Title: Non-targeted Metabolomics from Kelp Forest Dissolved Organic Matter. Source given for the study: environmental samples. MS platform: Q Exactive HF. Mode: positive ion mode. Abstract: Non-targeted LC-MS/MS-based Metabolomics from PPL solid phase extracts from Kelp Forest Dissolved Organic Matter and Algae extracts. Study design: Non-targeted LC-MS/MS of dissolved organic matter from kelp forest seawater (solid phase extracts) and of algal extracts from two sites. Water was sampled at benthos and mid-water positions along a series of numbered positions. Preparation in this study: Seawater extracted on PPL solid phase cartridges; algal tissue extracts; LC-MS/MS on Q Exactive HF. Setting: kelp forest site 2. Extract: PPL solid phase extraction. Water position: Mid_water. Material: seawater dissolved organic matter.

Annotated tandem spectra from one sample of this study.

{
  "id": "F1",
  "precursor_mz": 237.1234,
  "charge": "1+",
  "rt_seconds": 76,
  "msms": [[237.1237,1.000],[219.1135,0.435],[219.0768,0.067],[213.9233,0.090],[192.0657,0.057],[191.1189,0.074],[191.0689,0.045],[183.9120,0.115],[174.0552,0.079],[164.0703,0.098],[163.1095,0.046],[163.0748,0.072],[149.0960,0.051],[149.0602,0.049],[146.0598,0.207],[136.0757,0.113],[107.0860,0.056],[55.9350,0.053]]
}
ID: Ion formula C12H17N2O3+; adduct and structure open. Estimated probability 0.98.
Peak formulas, by exact mass: 107.0860 C8H11+; 136.0757 C8H10NO+; 146.0598 C9H8NO+; 149.0602 C9H9O2+; 149.0960 C10H13O+; 164.0703 C9H10NO2+; 174.0552 C10H8NO2+; 191.1189 C11H15N2O+; 192.0657 C10H10NO3+; 219.1135 C12H15N2O2+; 237.1237 C12H17N2O3+ (precursor)

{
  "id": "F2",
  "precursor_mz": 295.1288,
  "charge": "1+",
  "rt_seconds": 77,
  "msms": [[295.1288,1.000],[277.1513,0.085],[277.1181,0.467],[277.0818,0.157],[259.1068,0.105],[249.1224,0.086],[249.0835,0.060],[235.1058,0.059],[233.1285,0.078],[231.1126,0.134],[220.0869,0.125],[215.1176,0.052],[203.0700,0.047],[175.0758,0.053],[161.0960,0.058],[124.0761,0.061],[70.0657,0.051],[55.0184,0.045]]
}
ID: Ion formula C14H19N2O5+; adduct and structure open. Estimated probability 1.00.
Peak formulas, by exact mass: 55.0184 C3H3O+; 70.0657 C4H8N+; 124.0761 C7H10NO+; 161.0960 C11H13O+; 175.0758 C11H11O2+; 203.0700 C12H11O3+; 215.1176 C13H15N2O+; 231.1126 C13H15N2O2+; 233.1285 C13H17N2O2+; 277.1181 C14H17N2O4+; 295.1288 C14H19N2O5+ (precursor)

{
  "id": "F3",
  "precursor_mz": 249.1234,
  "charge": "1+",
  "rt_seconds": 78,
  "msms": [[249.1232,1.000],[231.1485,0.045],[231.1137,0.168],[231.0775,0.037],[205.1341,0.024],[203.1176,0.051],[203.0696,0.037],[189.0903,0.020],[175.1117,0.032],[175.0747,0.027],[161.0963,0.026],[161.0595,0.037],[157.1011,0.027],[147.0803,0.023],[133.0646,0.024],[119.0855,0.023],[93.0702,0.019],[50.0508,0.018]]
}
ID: Ion formula C13H17N2O3+; adduct and structure open. Estimated probability 1.00.
Peak formulas, by exact mass: 93.0702 C7H9+; 119.0855 C9H11+; 133.0646 C9H9O+; 147.0803 C10H11O+; 157.1011 C12H13+; 161.0595 C10H9O2+; 161.0963 C11H13O+; 175.1117 C12H15O+; 203.1176 C12H15N2O+; 205.1341 C12H17N2O+; 231.1137 C13H15N2O2+; 249.1232 C13H17N2O3+ (precursor)

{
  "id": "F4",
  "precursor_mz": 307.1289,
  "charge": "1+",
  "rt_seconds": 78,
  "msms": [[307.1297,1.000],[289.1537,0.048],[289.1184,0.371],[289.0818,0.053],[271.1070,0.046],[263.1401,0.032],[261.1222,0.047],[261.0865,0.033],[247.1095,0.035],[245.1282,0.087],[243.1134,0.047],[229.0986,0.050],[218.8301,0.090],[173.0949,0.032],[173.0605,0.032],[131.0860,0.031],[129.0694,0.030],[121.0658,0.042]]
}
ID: Ion formula C15H19N2O5+; adduct and structure open. Estimated probability 1.00.
Peak formulas, by exact mass: 121.0658 C8H9O+; 129.0694 C10H9+; 131.0860 C10H11+; 173.0605 C11H9O2+; 229.0986 C13H13N2O2+; 243.1134 C14H15N2O2+; 245.1282 C14H17N2O2+; 263.1401 C14H19N2O3+; 289.1184 C15H17N2O4+; 307.1297 C15H19N2O5+ (precursor)

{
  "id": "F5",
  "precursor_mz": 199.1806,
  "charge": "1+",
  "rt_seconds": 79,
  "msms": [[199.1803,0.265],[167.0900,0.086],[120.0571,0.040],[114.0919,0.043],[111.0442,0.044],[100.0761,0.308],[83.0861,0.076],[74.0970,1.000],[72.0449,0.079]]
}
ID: Likely formula C11H22N2O ([M+H]+, ion C11H23N2O+). Estimated probability 0.93.
Peak formulas, by exact mass: 72.0449 C3H6NO+; 74.0970 C4H12N+; 83.0861 C6H11+; 100.0761 C5H10NO+; 114.0919 C6H12NO+; 199.1803 C11H23N2O+ (precursor)
Possible structures for C11H22N2O [M+H]+ (probability): 3-cyclohexyl-1,1-diethylurea, CCN(CC)C(=O)NC1CCCCC1 0.20; something else 0.80

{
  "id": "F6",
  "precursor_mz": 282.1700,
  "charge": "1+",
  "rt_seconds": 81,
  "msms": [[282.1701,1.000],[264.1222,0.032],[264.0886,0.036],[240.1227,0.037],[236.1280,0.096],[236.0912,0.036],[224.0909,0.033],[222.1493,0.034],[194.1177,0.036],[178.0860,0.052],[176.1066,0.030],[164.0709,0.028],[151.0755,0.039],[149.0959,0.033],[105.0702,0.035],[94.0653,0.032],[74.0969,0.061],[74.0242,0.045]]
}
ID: Ion formula C15H24NO4+; adduct and structure open. Estimated probability 0.99.
Peak formulas, by exact mass: 74.0242 C2H4NO2+; 74.0969 C4H12N+; 94.0653 C6H8N+; 105.0702 C8H9+; 149.0959 C10H13O+; 151.0755 C9H11O2+; 164.0709 C9H10NO2+; 176.1066 C11H14NO+; 178.0860 C10H12NO2+; 194.1177 C11H16NO2+; 222.1493 C13H20NO2+; 236.1280 C13H18NO3+; 240.1227 C12H18NO4+; 282.1701 C15H24NO4+ (precursor)
Possible structures for C15H23NO4 [M+H]+ (probability): COc1cc(CCNC(CC(C)C)C(=O)O)ccc1O 0.17; CCCCCCNC(Cc1ccc(O)c(O)c1)C(=O)O 0.06; 11-azaartemisinin, CC1CCC2C(C)C(O)=NC3OC4(C)CCC1C32OO4 0.06; Cycloheximide, CC1CC(C)C(=O)C(C(O)CC2CC(=O)NC(=O)C2)C1 0.03; something else 0.68

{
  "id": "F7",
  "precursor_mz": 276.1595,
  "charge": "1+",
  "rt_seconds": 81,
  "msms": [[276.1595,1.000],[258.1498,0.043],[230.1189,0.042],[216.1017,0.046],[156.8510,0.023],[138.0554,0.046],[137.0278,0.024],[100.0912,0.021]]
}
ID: Ion formula C16H22NO3+; adduct and structure open. Estimated probability 0.98.
Peak formulas, by exact mass: 138.0554 C7H8NO2+; 216.1017 C13H14NO2+; 230.1189 C14H16NO2+; 258.1498 C16H20NO2+; 276.1595 C16H22NO3+ (precursor)
Possible structures for C16H21NO3 [M+H]+ (probability): Annotine, CC12CC34C5CCCN3CC=CC4(O)C1CC5OC2=O 0.16; Cc1oc2ccc(C(O)CNC(C)C)cc2c(=O)c1C 0.04; something else 0.80

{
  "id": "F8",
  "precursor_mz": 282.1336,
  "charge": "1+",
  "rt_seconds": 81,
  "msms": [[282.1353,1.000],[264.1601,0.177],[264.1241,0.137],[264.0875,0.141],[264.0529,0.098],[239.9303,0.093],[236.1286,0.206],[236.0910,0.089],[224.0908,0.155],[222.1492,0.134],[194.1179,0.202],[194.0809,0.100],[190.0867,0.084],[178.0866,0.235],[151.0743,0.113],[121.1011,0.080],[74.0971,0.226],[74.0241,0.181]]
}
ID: Likely formula C14H19NO5 ([M+H]+, ion C14H20NO5+). Estimated probability 0.93.
Peak formulas, by exact mass: 74.0241 C2H4NO2+; 74.0971 C4H12N+; 121.1011 C9H13+; 178.0866 C10H12NO2+; 190.0867 C11H12NO2+; 194.0809 C10H12NO3+; 194.1179 C11H16NO2+; 236.1286 C13H18NO3+; 264.1241 C14H18NO4+; 282.1353 C14H20NO5+ (precursor)
Possible structures for C14H19NO5 [M+H]+ (probability): CC(=O)CC(C)NC(Cc1ccc(O)c(O)c1)C(=O)O 0.12; something else 0.88

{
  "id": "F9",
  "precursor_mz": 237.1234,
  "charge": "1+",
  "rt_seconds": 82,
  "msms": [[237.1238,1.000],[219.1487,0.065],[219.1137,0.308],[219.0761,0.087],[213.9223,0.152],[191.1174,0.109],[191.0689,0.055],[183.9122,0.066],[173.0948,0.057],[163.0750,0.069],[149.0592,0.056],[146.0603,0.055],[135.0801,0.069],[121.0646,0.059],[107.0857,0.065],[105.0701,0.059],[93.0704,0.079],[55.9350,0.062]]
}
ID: Ion formula C12H17N2O3+; adduct and structure open. Estimated probability 0.97.
Peak formulas, by exact mass: 93.0704 C7H9+; 105.0701 C8H9+; 107.0857 C8H11+; 121.0646 C8H9O+; 135.0801 C9H11O+; 146.0603 C9H8NO+; 149.0592 C9H9O2+; 163.0750 C10H11O2+; 191.1174 C11H15N2O+; 219.1137 C12H15N2O2+; 237.1238 C12H17N2O3+ (precursor)

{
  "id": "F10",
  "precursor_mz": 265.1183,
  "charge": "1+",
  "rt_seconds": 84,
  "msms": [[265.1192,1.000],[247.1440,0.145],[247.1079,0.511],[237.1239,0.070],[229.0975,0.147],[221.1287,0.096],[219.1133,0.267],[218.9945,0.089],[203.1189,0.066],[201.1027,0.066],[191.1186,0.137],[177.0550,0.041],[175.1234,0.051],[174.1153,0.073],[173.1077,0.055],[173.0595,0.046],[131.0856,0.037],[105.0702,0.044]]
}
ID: Ion formula C13H17N2O4+; adduct and structure open. Estimated probability 1.00.
Peak formulas, by exact mass: 105.0702 C8H9+; 131.0856 C10H11+; 173.0595 C11H9O2+; 173.1077 C11H13N2+; 174.1153 C11H14N2+•; 175.1234 C11H15N2+; 177.0550 C10H9O3+; 191.1186 C11H15N2O+; 201.1027 C12H13N2O+; 203.1189 C12H15N2O+; 219.1133 C12H15N2O2+; 221.1287 C12H17N2O2+; 229.0975 C13H13N2O2+; 237.1239 C12H17N2O3+; 247.1079 C13H15N2O3+; 265.1192 C13H17N2O4+ (precursor)

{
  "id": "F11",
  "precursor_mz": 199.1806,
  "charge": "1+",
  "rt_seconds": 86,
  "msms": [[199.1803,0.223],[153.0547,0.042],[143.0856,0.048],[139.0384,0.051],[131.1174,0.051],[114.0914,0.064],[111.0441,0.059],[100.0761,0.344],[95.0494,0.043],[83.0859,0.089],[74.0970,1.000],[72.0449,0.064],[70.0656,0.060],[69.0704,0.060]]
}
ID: Likely formula C11H22N2O ([M+H]+, ion C11H23N2O+). Estimated probability 0.91.
Peak formulas, by exact mass: 69.0704 C5H9+; 70.0656 C4H8N+; 72.0449 C3H6NO+; 74.0970 C4H12N+; 83.0859 C6H11+; 95.0494 C6H7O+; 100.0761 C5H10NO+; 114.0914 C6H12NO+; 131.1174 C6H15N2O+; 199.1803 C11H23N2O+ (precursor)
Possible structures for C11H22N2O [M+H]+ (probability): 3-cyclohexyl-1,1-diethylurea, CCN(CC)C(=O)NC1CCCCC1 0.20; something else 0.80

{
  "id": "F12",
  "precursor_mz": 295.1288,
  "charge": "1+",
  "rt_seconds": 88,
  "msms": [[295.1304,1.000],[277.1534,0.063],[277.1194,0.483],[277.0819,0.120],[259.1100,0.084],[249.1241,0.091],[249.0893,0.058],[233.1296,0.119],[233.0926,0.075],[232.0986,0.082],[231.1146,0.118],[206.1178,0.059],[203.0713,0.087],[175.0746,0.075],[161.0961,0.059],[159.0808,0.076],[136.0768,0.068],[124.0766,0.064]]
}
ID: Ion formula C14H19N2O5+; adduct and structure open. Estimated probability 1.00.
Peak formulas, by exact mass: 124.0766 C7H10NO+; 136.0768 C8H10NO+; 159.0808 C11H11O+; 161.0961 C11H13O+; 203.0713 C12H11O3+; 206.1178 C12H16NO2+; 233.0926 C12H13N2O3+; 233.1296 C13H17N2O2+; 249.1241 C13H17N2O3+; 277.1194 C14H17N2O4+; 295.1304 C14H19N2O5+ (precursor)

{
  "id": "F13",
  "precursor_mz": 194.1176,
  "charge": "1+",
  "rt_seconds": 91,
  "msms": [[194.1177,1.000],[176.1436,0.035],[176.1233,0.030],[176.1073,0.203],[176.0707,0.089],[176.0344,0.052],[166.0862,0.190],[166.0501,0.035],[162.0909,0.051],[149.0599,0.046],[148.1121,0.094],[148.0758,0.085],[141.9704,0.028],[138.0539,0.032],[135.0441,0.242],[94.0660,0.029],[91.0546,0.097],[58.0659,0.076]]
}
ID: Ion formula C11H16NO2+; adduct and structure open. Estimated probability 1.00.
Peak formulas, by exact mass: 58.0659 C3H8N+; 91.0546 C7H7+; 94.0660 C6H8N+; 135.0441 C8H7O2+; 148.0758 C9H10NO+; 148.1121 C10H14N+; 149.0599 C9H9O2+; 162.0909 C10H12NO+; 166.0862 C9H12NO2+; 176.1073 C11H14NO+; 194.1177 C11H16NO2+ (precursor)

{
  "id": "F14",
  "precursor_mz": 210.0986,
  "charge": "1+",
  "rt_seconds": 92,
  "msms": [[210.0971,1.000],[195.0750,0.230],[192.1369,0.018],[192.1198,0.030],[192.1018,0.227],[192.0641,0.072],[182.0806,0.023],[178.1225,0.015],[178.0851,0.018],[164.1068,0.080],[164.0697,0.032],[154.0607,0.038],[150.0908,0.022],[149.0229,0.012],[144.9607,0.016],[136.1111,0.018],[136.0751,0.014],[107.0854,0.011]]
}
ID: Not annotated.

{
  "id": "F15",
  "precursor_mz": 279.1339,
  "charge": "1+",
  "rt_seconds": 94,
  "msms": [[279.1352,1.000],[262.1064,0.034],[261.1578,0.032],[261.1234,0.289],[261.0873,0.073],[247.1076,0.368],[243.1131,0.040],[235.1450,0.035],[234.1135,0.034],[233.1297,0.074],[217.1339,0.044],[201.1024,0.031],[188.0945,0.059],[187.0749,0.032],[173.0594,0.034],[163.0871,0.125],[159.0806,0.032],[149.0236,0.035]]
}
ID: Ion formula C14H19N2O4+; adduct and structure open. Estimated probability 0.95.
Peak formulas, by exact mass: 149.0236 C8H5O3+; 159.0806 C11H11O+; 163.0871 C9H11N2O+; 173.0594 C11H9O2+; 188.0945 C11H12N2O+•; 201.1024 C12H13N2O+; 217.1339 C13H17N2O+; 233.1297 C13H17N2O2+; 234.1135 C13H16NO3+; 235.1450 C13H19N2O2+; 243.1131 C14H15N2O2+; 247.1076 C13H15N2O3+; 261.1234 C14H17N2O3+; 279.1352 C14H19N2O4+ (precursor)

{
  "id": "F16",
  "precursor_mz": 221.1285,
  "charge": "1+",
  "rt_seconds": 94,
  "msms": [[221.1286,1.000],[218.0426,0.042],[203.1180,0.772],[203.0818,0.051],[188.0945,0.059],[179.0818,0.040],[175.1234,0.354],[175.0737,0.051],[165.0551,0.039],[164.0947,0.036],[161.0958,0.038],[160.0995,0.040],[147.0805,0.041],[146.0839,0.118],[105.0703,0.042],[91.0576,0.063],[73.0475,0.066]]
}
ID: Ion formula C12H17N2O2+; adduct and structure open. Estimated probability 1.00.
Peak formulas, by exact mass: 105.0703 C8H9+; 146.0839 C9H10N2+•; 147.0805 C10H11O+; 161.0958 C11H13O+; 175.1234 C11H15N2+; 179.0818 C9H11N2O2+; 203.1180 C12H15N2O+; 221.1286 C12H17N2O2+ (precursor)

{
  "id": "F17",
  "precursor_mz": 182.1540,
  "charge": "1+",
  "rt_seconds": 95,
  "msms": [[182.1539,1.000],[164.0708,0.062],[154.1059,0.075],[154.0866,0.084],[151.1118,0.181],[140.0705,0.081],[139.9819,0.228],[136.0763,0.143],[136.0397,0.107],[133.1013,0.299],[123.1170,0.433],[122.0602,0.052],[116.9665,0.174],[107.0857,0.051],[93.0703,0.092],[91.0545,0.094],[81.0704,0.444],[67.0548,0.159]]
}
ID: Ion formula C11H20NO+; adduct and structure open. Estimated probability 1.00.
Peak formulas, by exact mass: 67.0548 C5H7+; 81.0704 C6H9+; 91.0545 C7H7+; 93.0703 C7H9+; 107.0857 C8H11+; 123.1170 C9H15+; 133.1013 C10H13+; 151.1118 C10H15O+; 182.1539 C11H20NO+ (precursor)

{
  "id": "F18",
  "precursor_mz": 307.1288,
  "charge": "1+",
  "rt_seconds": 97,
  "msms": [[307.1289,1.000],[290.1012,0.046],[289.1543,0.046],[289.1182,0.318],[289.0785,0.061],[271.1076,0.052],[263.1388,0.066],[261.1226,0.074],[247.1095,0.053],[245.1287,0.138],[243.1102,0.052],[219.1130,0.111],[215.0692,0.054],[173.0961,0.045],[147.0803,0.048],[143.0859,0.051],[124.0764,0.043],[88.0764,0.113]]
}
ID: Ion formula C15H19N2O5+; adduct and structure open. Estimated probability 0.99.
Peak formulas, by exact mass: 88.0764 C4H10NO+; 124.0764 C7H10NO+; 143.0859 C11H11+; 147.0803 C10H11O+; 173.0961 C12H13O+; 219.1130 C12H15N2O2+; 243.1102 C11H17NO5+•; 245.1287 C14H17N2O2+; 263.1388 C14H19N2O3+; 271.1076 C15H15N2O3+; 289.1182 C15H17N2O4+; 307.1289 C15H19N2O5+ (precursor)

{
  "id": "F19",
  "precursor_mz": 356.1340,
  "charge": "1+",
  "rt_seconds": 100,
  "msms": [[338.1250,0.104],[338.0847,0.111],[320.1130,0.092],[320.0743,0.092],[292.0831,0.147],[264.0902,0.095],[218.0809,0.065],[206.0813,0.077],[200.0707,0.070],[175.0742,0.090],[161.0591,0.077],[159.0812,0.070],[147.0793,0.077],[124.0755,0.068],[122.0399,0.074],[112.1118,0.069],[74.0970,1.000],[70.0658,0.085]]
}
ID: Ion formula C16H22NO8+; adduct and structure open. Estimated probability 0.94.
Peak formulas, by exact mass: 70.0658 C4H8N+; 74.0970 C4H12N+; 112.1118 C7H14N+; 124.0755 C7H10NO+; 159.0812 C11H11O+; 206.0813 C11H12NO3+; 218.0809 C12H12NO3+; 292.0831 C14H14NO6+; 320.1130 C16H18NO6+; 338.1250 C16H20NO7+

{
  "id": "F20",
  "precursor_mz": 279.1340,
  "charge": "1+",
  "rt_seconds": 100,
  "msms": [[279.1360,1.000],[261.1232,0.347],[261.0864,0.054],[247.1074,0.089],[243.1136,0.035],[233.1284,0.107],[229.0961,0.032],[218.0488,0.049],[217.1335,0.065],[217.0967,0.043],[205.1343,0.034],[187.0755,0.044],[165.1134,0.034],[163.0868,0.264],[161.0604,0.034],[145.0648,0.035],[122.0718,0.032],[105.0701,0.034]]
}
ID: Ion formula C14H19N2O4+; adduct and structure open. Estimated probability 0.95.
Peak formulas, by exact mass: 105.0701 C8H9+; 145.0648 C10H9O+; 161.0604 C10H9O2+; 163.0868 C9H11N2O+; 187.0755 C12H11O2+; 205.1343 C12H17N2O+; 217.1335 C13H17N2O+; 233.1284 C13H17N2O2+; 243.1136 C14H15N2O2+; 261.1232 C14H17N2O3+; 279.1360 C14H19N2O4+ (precursor)
